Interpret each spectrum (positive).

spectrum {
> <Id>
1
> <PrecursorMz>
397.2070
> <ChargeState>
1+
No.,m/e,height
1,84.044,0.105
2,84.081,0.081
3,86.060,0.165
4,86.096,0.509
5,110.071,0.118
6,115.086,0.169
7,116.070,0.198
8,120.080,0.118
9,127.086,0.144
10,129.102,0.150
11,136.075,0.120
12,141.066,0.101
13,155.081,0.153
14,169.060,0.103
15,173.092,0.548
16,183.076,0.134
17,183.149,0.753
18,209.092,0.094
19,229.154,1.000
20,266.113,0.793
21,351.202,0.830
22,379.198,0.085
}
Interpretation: C18H29N4O6+; most likely C18H28N4O6 as [M+H]+. No structure assigned. Likely class: Polypeptides. (p = 0.92). tR 2.0 min.
Fragment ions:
84.044 C4H6NO+
84.081 C5H10N+
86.060 C4H8NO+
86.096 C5H12N+
110.071 C5H8N3+
115.086 C5H11N2O+
116.070 C5H10NO2+
120.080 C8H10N+
127.086 C6H11N2O+
129.102 C6H13N2O+
136.075 C8H10NO+
141.066 C6H9N2O2+
155.081 C7H11N2O2+
169.060 C7H9N2O3+
173.092 C7H13N2O3+
183.076 C8H11N2O3+
183.149 C10H19N2O+
209.092 C10H13N2O3+
229.154 C11H21N2O3+
266.113 C12H16N3O4+
351.202 C17H27N4O4+ loss of CH2O2
379.198 C18H27N4O5+ loss of H2O

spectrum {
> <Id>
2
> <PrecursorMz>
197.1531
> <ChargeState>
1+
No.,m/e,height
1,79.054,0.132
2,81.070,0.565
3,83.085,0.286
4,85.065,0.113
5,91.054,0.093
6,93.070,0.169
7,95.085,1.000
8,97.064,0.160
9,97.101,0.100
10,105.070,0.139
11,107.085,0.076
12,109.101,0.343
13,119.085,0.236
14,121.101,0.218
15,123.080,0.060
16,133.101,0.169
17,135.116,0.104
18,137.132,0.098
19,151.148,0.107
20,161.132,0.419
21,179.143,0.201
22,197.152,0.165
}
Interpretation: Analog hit: 10-Hydroxydecanoic acid | O=C(O)CCCCCCCCCO | [M+H-H2O]+ | delta +26.0157 | +C2H2. Ion formula C12H21O2+. Likely change: C2H2 more (two carbons and a double bond). The link is tentative. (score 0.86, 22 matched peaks). tR 3.7 min.
Fragment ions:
79.054 C6H7+
81.070 C6H9+
83.085 C6H11+
85.065 C5H9O+
91.054 C7H7+
93.070 C7H9+
95.085 C7H11+
97.064 C6H9O+
97.101 C7H13+
105.070 C8H9+ loss of C4H12O2
107.085 C8H11+ loss of C4H10O2
109.101 C8H13+ loss of C4H8O2
119.085 C9H11+ loss of C3H10O2
121.101 C9H13+ loss of C3H8O2
123.080 C8H11O+ loss of C4H10O
133.101 C10H13+ loss of C2H8O2
135.116 C10H15+ loss of C2H6O2
137.132 C10H17+ loss of C2H4O2
161.132 C12H17+ loss of 2 H2O
179.143 C12H19O+ loss of H2O
197.152 C12H21O2+ precursor

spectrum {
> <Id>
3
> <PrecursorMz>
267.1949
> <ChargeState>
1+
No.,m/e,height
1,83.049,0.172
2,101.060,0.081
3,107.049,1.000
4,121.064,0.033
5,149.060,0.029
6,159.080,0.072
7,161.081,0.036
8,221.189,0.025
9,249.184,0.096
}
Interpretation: Ion formula C16H27O3+; adduct and structure open. (p = 0.98). tR 4.2 min.
Fragment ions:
83.049 C5H7O+
101.060 C5H9O2+
107.049 C7H7O+
249.184 C16H25O2+ loss of H2O

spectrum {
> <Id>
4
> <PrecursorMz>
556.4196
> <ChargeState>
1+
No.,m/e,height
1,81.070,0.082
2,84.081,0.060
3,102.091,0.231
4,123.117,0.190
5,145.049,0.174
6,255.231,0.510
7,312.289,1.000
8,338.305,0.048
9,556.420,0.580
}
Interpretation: Best ion formula, uncertain: C31H58NO7+. (p = 0.81). tR 5.3 min.
Fragment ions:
81.070 C6H9+
84.081 C5H10N+
102.091 C5H12NO+
123.117 C9H15+
145.049 C6H9O4+
255.231 C16H31O2+
312.289 C19H38NO2+
338.305 C21H40NO2+
556.420 C31H58NO7+ precursor

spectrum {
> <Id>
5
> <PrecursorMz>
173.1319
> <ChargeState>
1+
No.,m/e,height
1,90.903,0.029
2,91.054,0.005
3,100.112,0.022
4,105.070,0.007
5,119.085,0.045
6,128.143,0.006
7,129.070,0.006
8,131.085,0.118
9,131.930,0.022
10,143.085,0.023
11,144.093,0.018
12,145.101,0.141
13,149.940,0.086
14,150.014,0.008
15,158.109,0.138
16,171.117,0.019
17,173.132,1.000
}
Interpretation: Ion formula C13H17+; adduct and structure open. (p = 1.00). tR 5.6 min.
Fragment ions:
105.070 C8H9+ loss of C5H8
119.085 C9H11+ loss of C4H6
131.085 C10H11+ loss of C3H6
143.085 C11H11+ loss of C2H6
144.093 C11H12+•
145.101 C11H13+ loss of C2H4
158.109 C12H14+•
173.132 C13H17+ precursor

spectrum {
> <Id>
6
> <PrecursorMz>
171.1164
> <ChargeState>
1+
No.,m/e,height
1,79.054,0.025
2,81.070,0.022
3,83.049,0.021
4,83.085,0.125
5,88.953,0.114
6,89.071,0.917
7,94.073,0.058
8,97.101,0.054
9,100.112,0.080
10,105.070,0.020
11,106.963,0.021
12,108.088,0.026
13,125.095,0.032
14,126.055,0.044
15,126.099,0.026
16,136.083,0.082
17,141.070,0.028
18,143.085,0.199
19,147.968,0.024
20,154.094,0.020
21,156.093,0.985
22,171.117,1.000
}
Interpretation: Ion formula C13H15+; adduct and structure open. (p = 0.94). tR 5.8 min.
Fragment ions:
83.085 C6H11+ loss of C7H4
143.085 C11H11+ loss of C2H4
156.093 C12H12+•
171.117 C13H15+ precursor

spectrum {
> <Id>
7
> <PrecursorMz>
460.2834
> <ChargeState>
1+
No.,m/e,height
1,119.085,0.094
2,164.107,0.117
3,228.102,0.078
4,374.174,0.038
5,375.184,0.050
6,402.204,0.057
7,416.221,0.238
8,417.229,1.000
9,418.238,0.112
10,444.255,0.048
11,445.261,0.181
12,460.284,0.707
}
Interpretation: Level 4: C30H37NO3 | [M+H]+. tR 6.2 min.
Fragment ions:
119.085 C9H11+
164.107 C10H14NO+
228.102 C14H14NO2+
402.204 C26H28NO3+ loss of C4H10
416.221 C27H30NO3+ loss of C3H8
417.229 C27H31NO3+•
418.238 C27H32NO3+ loss of C3H6
445.261 C29H35NO3+•
460.284 C30H38NO3+ precursor

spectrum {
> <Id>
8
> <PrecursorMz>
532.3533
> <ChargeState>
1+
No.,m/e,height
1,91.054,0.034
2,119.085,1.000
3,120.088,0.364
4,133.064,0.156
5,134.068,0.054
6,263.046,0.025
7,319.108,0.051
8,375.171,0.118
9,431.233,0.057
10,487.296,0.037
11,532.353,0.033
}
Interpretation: Unassigned. tR 6.5 min.

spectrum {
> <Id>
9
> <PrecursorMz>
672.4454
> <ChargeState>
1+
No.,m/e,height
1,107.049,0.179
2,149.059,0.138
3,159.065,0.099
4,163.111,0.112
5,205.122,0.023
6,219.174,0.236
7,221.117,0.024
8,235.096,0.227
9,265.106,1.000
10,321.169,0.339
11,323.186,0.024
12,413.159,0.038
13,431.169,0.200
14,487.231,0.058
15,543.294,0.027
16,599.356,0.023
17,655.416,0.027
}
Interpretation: C39H62NO8+; most likely C39H58O8 as [M+NH4]+. No structure assigned. Likely class: Benzene and substituted derivatives. (p = 0.90). tR 6.7 min.
Fragment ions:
107.049 C7H7O+
149.059 C9H9O2+
159.065 C7H11O4+
163.111 C11H15O+
219.174 C15H23O+
235.096 C13H15O4+
265.106 C14H17O5+
321.169 C18H25O5+
431.169 C23H27O8+
487.231 C27H35O8+

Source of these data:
Species: Homo sapiens
Acquired on: Q Exactive
Material: tooth powder
Clinical group: no disease reported
Extract: methanol-water (1:1)
Method: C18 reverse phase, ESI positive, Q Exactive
Title: phase2 1000 teeth
Keywords: Teeth, Stains
